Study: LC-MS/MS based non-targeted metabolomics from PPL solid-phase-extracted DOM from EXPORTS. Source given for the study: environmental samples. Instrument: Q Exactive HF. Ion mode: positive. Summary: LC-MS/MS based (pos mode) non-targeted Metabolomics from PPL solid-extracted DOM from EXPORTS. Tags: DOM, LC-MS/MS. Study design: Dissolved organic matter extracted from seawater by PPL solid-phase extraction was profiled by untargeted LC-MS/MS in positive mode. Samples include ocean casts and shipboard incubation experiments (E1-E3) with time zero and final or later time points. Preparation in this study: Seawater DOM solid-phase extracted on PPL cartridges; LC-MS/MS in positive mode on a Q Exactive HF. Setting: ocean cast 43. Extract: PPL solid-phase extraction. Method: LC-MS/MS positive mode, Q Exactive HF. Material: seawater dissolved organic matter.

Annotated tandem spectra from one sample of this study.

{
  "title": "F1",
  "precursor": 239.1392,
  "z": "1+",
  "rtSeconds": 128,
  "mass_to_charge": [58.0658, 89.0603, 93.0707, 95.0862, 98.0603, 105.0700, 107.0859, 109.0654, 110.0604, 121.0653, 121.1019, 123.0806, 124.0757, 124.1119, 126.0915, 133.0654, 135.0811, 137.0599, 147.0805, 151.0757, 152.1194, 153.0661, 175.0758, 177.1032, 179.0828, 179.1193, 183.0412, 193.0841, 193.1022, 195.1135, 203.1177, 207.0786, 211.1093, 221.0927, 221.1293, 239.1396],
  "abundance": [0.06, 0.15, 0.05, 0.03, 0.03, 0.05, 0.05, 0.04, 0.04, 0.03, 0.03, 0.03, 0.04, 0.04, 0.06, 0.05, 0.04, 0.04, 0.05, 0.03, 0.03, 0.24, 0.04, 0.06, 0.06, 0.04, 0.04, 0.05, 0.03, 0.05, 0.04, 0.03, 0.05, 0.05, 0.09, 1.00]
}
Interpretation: The ion is C12H19N2O3+.
Peak assignments: m/z 58.0658 C3H8N+ | m/z 93.0707 C7H9+ | m/z 95.0862 C7H11+ | m/z 98.0603 C5H8NO+ | m/z 105.0700 C8H9+ | m/z 107.0859 C8H11+ | m/z 109.0654 C7H9O+ | m/z 110.0604 C6H8NO+ | m/z 121.0653 C8H9O+ | m/z 121.1019 C9H13+ | m/z 123.0806 C8H11O+ | m/z 124.0757 C7H10NO+ | m/z 124.1119 C8H14N+ | m/z 126.0915 C7H12NO+ | m/z 133.0654 C9H9O+ | m/z 135.0811 C9H11O+ | m/z 137.0599 C8H9O2+ | m/z 147.0805 C10H11O+ | m/z 151.0757 C9H11O2+ | m/z 153.0661 C7H9N2O2+ | m/z 175.0758 C11H11O2+ | m/z 177.1032 C10H13N2O+ | m/z 179.0828 C9H11N2O2+ | m/z 179.1193 C10H15N2O+ | m/z 195.1135 C10H15N2O2+ | m/z 203.1177 C12H15N2O+ | m/z 211.1093 C10H15N2O3+ | m/z 221.1293 C12H17N2O2+ | m/z 239.1396 C12H19N2O3+ (precursor)

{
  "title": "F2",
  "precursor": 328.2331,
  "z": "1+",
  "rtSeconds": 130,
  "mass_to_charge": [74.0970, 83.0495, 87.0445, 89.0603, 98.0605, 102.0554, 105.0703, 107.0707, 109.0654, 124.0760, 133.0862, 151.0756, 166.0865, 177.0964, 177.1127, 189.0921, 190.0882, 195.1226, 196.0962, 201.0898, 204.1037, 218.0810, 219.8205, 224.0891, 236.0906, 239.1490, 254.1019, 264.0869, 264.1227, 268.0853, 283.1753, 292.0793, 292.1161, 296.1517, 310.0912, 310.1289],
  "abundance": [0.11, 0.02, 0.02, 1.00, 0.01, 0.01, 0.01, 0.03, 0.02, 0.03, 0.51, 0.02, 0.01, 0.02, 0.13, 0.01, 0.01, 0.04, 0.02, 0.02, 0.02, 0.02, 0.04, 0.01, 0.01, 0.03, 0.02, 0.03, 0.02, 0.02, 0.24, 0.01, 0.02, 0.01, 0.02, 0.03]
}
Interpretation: Likely formula C14H30O7 ([M+NH4]+, ion C14H34NO7+).
Peak assignments: m/z 89.0603 C4H9O2+ | m/z 133.0862 C6H13O3+ | m/z 177.1127 C8H17O4+ | m/z 195.1226 C8H19O5+ | m/z 283.1753 C12H27O7+
Structure candidates for C14H30O7 [M+NH4]+, most likely first: CCOCCOCCOCCOCCOCCOCCO (48%) | CCC(O)COCCOCCOCCOCCOCCO (3%) | other (49%)

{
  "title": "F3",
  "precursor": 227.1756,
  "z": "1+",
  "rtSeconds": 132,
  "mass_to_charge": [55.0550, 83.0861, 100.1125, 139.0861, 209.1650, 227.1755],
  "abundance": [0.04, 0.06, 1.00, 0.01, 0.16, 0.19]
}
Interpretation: The ion is C12H23N2O2+.
Peak assignments: m/z 55.0550 C4H7+ | m/z 83.0861 C6H11+ | m/z 100.1125 C6H14N+ | m/z 209.1650 C12H21N2O+ | m/z 227.1755 C12H23N2O2+ (precursor)

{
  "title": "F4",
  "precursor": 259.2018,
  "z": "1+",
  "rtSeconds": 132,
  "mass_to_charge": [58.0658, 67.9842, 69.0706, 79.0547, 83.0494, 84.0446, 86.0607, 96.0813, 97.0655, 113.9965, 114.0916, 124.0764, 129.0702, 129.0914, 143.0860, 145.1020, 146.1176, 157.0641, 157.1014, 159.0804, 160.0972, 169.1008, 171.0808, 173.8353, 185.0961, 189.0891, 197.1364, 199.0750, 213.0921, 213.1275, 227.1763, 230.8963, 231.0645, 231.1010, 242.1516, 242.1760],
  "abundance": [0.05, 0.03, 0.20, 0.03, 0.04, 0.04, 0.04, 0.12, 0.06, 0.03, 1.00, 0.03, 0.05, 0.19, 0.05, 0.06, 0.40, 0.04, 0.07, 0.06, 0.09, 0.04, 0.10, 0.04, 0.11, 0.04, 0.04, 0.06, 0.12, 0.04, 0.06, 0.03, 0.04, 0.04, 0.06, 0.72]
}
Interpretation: Likely formula C13H26N2O3 ([M+H]+, ion C13H27N2O3+).
Peak assignments: m/z 58.0658 C3H8N+ | m/z 69.0706 C5H9+ | m/z 96.0813 C6H10N+ | m/z 97.0655 C6H9O+ | m/z 114.0916 C6H12NO+ | m/z 129.0702 C10H9+ | m/z 129.0914 C7H13O2+ | m/z 145.1020 C11H13+ | m/z 146.1176 C7H16NO2+ | m/z 160.0972 C7H14NO3+ | m/z 227.1763 C12H23N2O2+ | m/z 242.1760 C13H24NO3+
Structure candidates for C13H26N2O3 [M+H]+, most likely first: methyl 6-(6-aminohexanoylamino)hexanoate, COC(=O)CCCCCNC(=O)CCCCCN (in silico) (14%) | other (86%)

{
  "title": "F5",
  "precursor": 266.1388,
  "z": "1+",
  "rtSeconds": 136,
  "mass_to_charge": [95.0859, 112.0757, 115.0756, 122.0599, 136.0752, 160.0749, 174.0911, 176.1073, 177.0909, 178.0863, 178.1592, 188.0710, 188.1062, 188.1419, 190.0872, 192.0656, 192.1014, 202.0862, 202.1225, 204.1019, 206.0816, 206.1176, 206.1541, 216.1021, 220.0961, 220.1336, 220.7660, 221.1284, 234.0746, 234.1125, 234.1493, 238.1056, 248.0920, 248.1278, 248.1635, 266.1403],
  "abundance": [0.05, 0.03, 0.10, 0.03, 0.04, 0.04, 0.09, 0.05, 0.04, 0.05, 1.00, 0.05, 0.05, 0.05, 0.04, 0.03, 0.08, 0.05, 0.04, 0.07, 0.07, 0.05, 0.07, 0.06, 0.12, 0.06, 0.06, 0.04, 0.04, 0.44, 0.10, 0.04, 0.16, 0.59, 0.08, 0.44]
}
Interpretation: The ion is C14H20NO4+.
Peak assignments: m/z 95.0859 C7H11+ | m/z 115.0756 C6H11O2+ | m/z 136.0752 C8H10NO+ | m/z 174.0911 C11H12NO+ | m/z 176.1073 C11H14NO+ | m/z 177.0909 C11H13O2+ | m/z 178.0863 C10H12NO2+ | m/z 178.1592 C12H20N+ | m/z 188.0710 C11H10NO2+ | m/z 202.0862 C12H12NO2+ | m/z 204.1019 C12H14NO2+ | m/z 206.0816 C11H12NO3+ | m/z 206.1176 C12H16NO2+ | m/z 216.1021 C13H14NO2+ | m/z 220.1336 C13H18NO2+ | m/z 234.1125 C13H16NO3+ | m/z 266.1403 C14H20NO4+ (precursor)

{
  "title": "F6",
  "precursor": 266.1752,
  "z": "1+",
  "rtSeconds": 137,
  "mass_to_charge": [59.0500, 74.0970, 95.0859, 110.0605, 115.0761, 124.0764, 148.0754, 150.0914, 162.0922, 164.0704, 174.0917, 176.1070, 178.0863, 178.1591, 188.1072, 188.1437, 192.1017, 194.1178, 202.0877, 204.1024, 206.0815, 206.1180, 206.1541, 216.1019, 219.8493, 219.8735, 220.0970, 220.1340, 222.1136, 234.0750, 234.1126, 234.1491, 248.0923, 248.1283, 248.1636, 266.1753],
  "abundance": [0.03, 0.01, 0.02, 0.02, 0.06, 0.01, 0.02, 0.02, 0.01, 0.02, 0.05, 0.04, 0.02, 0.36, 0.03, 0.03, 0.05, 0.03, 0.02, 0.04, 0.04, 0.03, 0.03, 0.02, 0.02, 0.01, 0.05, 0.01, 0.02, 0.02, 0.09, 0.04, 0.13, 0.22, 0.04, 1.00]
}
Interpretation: The ion is C15H24NO3+.
Peak assignments: m/z 59.0500 C3H7O+ | m/z 95.0859 C7H11+ | m/z 110.0605 C6H8NO+ | m/z 115.0761 C6H11O2+ | m/z 148.0754 C9H10NO+ | m/z 150.0914 C9H12NO+ | m/z 162.0922 C10H12NO+ | m/z 164.0704 C9H10NO2+ | m/z 176.1070 C11H14NO+ | m/z 178.0863 C10H12NO2+ | m/z 178.1591 C12H20N+ | m/z 188.1072 C12H14NO+ | m/z 188.1437 C13H18N+ | m/z 192.1017 C11H14NO2+ | m/z 194.1178 C11H16NO2+ | m/z 204.1024 C12H14NO2+ | m/z 206.1180 C12H16NO2+ | m/z 206.1541 C13H20NO+ | m/z 220.1340 C13H18NO2+ | m/z 222.1136 C12H16NO3+ | m/z 234.1491 C14H20NO2+ | m/z 266.1753 C15H24NO3+ (precursor)

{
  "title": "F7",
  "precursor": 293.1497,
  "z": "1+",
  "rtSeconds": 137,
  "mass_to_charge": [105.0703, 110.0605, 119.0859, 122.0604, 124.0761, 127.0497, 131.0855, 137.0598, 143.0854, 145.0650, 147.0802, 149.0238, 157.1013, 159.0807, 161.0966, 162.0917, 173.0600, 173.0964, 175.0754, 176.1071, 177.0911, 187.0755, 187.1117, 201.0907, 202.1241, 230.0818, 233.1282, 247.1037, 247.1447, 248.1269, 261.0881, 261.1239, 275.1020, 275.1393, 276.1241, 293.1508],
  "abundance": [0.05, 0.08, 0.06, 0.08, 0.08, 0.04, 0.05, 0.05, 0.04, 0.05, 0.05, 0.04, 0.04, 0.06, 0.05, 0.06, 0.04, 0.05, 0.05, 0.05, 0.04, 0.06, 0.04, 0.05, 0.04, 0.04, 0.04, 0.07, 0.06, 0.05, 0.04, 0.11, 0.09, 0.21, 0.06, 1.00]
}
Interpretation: The ion is C15H21N2O4+.
Peak assignments: m/z 105.0703 C8H9+ | m/z 110.0605 C6H8NO+ | m/z 119.0859 C9H11+ | m/z 122.0604 C7H8NO+ | m/z 124.0761 C7H10NO+ | m/z 127.0497 C5H7N2O2+ | m/z 131.0855 C10H11+ | m/z 137.0598 C8H9O2+ | m/z 143.0854 C11H11+ | m/z 145.0650 C10H9O+ | m/z 147.0802 C10H11O+ | m/z 149.0238 C8H5O3+ | m/z 157.1013 C12H13+ | m/z 159.0807 C11H11O+ | m/z 161.0966 C11H13O+ | m/z 162.0917 C10H12NO+ | m/z 173.0600 C11H9O2+ | m/z 173.0964 C12H13O+ | m/z 175.0754 C11H11O2+ | m/z 176.1071 C11H14NO+ | m/z 177.0911 C11H13O2+ | m/z 187.0755 C12H11O2+ | m/z 187.1117 C13H15O+ | m/z 202.1241 C13H16NO+ | m/z 230.0818 C13H12NO3+ | m/z 247.1447 C14H19N2O2+ | m/z 261.1239 C14H17N2O3+ | m/z 275.1393 C15H19N2O3+ | m/z 276.1241 C15H18NO4+ | m/z 293.1508 C15H21N2O4+ (precursor)
Structure candidates for C15H20N2O4 [M+H]+, most likely first: Epiderstatin, CC1CC(C)C(O)=NC1=CC(=O)CC1CC(=O)N=C(O)C1 (15%) | Bripiodionen, CC(C)C1OC(=C2C(=O)C(CC(N)=O)N=C2O)C=CC1C (3%) | other (82%)

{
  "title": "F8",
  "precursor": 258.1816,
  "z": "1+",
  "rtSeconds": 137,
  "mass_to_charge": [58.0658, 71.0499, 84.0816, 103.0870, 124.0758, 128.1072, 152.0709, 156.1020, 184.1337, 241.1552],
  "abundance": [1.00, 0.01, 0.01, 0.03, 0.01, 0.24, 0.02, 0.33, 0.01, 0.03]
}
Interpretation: The ion is C12H24N3O3+.
Peak assignments: m/z 58.0658 C3H8N+ | m/z 128.1072 C7H14NO+ | m/z 156.1020 C8H14NO2+

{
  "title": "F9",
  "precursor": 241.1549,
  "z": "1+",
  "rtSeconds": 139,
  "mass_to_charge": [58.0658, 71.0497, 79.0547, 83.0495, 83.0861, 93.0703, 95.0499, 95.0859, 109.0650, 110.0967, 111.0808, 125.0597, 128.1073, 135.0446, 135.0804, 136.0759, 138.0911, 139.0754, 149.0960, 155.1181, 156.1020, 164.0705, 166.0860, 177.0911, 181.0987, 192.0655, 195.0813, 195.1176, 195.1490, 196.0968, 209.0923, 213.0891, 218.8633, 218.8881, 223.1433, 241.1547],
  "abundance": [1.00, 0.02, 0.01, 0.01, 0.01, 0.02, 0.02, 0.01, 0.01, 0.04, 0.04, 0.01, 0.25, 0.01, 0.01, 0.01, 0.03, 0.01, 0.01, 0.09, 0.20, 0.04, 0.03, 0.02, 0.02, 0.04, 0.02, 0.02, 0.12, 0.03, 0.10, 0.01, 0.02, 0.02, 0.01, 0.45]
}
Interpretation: The ion is C12H21N2O3+.
Peak assignments: m/z 58.0658 C3H8N+ | m/z 128.1073 C7H14NO+ | m/z 155.1181 C8H15N2O+ | m/z 156.1020 C8H14NO2+ | m/z 164.0705 C9H10NO2+ | m/z 195.1490 C11H19N2O+ | m/z 241.1547 C12H21N2O3+ (precursor)

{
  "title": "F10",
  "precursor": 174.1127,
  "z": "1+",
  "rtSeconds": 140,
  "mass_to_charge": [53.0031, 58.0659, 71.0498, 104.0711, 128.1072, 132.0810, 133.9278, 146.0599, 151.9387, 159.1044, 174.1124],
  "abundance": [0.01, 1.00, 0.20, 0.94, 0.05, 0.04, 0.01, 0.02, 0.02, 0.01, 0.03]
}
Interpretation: Likely formula C8H15NO3 ([M+H]+, ion C8H16NO3+).
Peak assignments: m/z 58.0659 C3H8N+ | m/z 71.0498 C4H7O+ | m/z 104.0711 C4H10NO2+ | m/z 128.1072 C7H14NO+ | m/z 174.1124 C8H16NO3+ (precursor)

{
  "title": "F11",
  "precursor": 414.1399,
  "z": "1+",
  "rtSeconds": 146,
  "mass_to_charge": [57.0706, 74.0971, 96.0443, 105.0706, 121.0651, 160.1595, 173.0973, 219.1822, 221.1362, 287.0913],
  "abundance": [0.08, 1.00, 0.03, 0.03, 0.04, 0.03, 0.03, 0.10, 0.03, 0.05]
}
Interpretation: No annotation.

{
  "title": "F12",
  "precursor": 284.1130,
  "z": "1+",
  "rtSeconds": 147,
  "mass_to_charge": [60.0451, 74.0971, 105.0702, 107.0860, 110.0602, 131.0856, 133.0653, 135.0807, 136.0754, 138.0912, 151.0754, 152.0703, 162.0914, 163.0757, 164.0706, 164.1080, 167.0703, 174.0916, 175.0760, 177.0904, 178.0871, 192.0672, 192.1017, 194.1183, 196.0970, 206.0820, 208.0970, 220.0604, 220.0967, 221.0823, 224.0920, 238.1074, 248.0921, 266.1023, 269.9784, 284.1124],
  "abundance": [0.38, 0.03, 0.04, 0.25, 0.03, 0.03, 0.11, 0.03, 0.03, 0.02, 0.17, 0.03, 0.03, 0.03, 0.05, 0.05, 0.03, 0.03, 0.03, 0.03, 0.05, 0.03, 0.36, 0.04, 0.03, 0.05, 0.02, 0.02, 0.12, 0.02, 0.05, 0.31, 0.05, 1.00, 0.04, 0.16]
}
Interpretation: Likely formula C13H17NO6 ([M+H]+, ion C13H18NO6+).
Peak assignments: m/z 60.0451 C2H6NO+ | m/z 107.0860 C8H11+ | m/z 133.0653 C9H9O+ | m/z 151.0754 C9H11O2+ | m/z 164.0706 C9H10NO2+ | m/z 164.1080 C10H14NO+ | m/z 178.0871 C10H12NO2+ | m/z 192.1017 C11H14NO2+ | m/z 194.1183 C11H16NO2+ | m/z 206.0820 C11H12NO3+ | m/z 220.0967 C12H14NO3+ | m/z 224.0920 C11H14NO4+ | m/z 238.1074 C12H16NO4+ | m/z 248.0921 C13H14NO4+ | m/z 266.1023 C13H16NO5+ | m/z 284.1124 C13H18NO6+ (precursor)

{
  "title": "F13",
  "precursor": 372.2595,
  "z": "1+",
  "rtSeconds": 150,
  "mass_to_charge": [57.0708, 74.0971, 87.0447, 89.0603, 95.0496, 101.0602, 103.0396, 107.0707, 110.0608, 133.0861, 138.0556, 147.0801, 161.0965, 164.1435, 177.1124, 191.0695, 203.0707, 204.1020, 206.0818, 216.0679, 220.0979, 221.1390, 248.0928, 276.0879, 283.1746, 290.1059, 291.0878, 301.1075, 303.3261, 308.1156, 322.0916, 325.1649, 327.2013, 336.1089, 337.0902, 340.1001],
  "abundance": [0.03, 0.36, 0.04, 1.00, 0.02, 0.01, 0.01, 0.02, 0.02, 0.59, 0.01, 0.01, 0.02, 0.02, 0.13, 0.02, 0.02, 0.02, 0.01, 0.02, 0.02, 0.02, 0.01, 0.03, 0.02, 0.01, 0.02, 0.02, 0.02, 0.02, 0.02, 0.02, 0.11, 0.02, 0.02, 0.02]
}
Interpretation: The ion is C16H38NO8+.
Peak assignments: m/z 89.0603 C4H9O2+ | m/z 133.0861 C6H13O3+ | m/z 177.1124 C8H17O4+

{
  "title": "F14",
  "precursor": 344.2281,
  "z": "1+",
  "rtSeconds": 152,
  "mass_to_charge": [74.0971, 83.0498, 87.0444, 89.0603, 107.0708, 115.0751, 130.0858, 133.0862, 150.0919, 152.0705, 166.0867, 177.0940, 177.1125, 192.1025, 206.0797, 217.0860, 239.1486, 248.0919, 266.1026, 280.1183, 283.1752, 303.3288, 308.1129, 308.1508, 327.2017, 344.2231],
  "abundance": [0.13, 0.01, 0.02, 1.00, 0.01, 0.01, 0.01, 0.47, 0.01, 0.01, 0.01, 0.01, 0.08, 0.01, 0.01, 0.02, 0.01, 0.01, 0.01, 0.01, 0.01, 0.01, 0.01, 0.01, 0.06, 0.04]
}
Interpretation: C14H30O8, seen as [M+NH4]+; assigned to heptaethylene glycol, OCCOCCOCCOCCOCCOCCOCCO.
Peak assignments: m/z 89.0603 C4H9O2+ (piece *CCOCCO) | m/z 133.0862 C6H13O3+ (piece *CCOCCOCCO) | m/z 177.1125 C8H17O4+ (piece *CCOCCOCCOCCO) | m/z 327.2017 C14H31O8+
Structure candidates for C14H30O8 [M+NH4]+, most likely first: heptaethylene glycol, OCCOCCOCCOCCOCCOCCOCCO (94%) | other (6%)

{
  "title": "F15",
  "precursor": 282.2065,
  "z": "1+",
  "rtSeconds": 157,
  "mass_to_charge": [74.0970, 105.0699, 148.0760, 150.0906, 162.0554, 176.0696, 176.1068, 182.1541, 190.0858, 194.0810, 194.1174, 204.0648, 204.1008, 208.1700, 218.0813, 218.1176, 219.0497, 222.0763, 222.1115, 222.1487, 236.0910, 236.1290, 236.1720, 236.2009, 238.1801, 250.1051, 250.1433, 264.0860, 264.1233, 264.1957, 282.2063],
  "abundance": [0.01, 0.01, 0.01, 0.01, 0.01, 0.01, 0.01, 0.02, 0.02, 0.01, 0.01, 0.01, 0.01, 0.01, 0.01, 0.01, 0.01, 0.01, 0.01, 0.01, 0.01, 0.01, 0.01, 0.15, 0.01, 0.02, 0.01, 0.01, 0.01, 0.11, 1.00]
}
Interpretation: The ion is C16H28NO3+.
Peak assignments: m/z 148.0760 C9H10NO+ | m/z 182.1541 C11H20NO+ | m/z 194.1174 C11H16NO2+ | m/z 222.1487 C13H20NO2+ | m/z 236.2009 C15H26NO+ | m/z 282.2063 C16H28NO3+ (precursor)

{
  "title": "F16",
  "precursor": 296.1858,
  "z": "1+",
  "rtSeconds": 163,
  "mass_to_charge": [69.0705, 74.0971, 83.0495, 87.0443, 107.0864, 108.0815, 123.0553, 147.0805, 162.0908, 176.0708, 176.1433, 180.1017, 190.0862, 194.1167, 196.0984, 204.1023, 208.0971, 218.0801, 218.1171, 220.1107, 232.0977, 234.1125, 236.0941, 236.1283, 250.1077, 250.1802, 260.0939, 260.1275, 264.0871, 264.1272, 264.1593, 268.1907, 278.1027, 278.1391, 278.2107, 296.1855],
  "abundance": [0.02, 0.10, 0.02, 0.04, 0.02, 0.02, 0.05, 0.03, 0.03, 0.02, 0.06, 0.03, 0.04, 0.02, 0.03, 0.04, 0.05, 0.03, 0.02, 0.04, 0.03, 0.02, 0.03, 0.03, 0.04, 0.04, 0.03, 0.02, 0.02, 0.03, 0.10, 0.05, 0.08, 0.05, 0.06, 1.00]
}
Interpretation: The ion is C16H26NO4+.
Peak assignments: m/z 69.0705 C5H9+ | m/z 74.0971 C4H12N+ | m/z 83.0495 C5H7O+ | m/z 87.0443 C4H7O2+ | m/z 107.0864 C8H11+ | m/z 108.0815 C7H10N+ | m/z 147.0805 C10H11O+ | m/z 176.1433 C12H18N+ | m/z 180.1017 C10H14NO2+ | m/z 196.0984 C10H14NO3+ | m/z 208.0971 C11H14NO3+ | m/z 220.1107 C13H16O3+• | m/z 234.1125 C13H16NO3+ | m/z 236.1283 C13H18NO3+ | m/z 250.1802 C15H24NO2+ | m/z 264.1593 C15H22NO3+ | m/z 268.1907 C15H26NO3+ | m/z 296.1855 C16H26NO4+ (precursor)

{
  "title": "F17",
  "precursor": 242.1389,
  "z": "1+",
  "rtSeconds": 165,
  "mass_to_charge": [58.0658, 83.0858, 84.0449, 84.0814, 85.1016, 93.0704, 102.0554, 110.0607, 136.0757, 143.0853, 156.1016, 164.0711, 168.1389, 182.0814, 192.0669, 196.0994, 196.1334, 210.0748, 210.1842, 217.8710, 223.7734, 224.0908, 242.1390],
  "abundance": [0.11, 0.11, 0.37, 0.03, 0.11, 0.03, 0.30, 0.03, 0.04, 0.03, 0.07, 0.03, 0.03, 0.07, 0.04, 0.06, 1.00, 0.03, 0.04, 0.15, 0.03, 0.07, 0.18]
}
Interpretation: The ion is C12H20NO4+.
Peak assignments: m/z 58.0658 C3H8N+ | m/z 83.0858 C6H11+ | m/z 84.0449 C4H6NO+ | m/z 85.1016 C6H13+ | m/z 102.0554 C4H8NO2+ | m/z 156.1016 C8H14NO2+ | m/z 182.0814 C9H12NO3+ | m/z 196.1334 C11H18NO2+ | m/z 242.1390 C12H20NO4+ (precursor)

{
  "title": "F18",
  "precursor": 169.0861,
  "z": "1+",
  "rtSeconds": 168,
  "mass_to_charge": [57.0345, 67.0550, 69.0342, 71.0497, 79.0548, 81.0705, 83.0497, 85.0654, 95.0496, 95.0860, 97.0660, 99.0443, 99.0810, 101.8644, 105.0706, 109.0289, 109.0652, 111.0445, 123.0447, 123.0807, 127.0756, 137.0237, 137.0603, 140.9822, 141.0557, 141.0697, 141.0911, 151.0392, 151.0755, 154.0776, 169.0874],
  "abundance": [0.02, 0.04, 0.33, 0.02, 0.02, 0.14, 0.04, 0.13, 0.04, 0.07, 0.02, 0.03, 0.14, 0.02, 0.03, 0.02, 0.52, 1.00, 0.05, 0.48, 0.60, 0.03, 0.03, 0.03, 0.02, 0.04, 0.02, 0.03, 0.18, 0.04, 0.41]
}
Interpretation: The ion is C9H13O3+.
Peak assignments: m/z 67.0550 C5H7+ | m/z 69.0342 C4H5O+ | m/z 81.0705 C6H9+ | m/z 85.0654 C5H9O+ | m/z 95.0496 C6H7O+ | m/z 95.0860 C7H11+ | m/z 99.0810 C6H11O+ | m/z 109.0652 C7H9O+ | m/z 111.0445 C6H7O2+ | m/z 123.0447 C7H7O2+ | m/z 123.0807 C8H11O+ | m/z 127.0756 C7H11O2+ | m/z 151.0755 C9H11O2+ | m/z 169.0874 C9H13O3+ (precursor)
Structure candidates for C9H12O3 [M+H]+, most likely first: 3-methyl-2-(3-oxobutyl)-2H-furan-5-one, CC(=O)CCC1OC(=O)C=C1C (18%) | Epoxyoxophorone, CC1(C)CC(=O)C2OC2(C)C1=O (4%) | 2-(3-oxobutyl)cyclopentane-1,3-dione, CC(=O)CCC1C(=O)CCC1=O (3%) | CC(=O)CCC1=C(C)COC1=O (in silico) (3%) | other (72%)
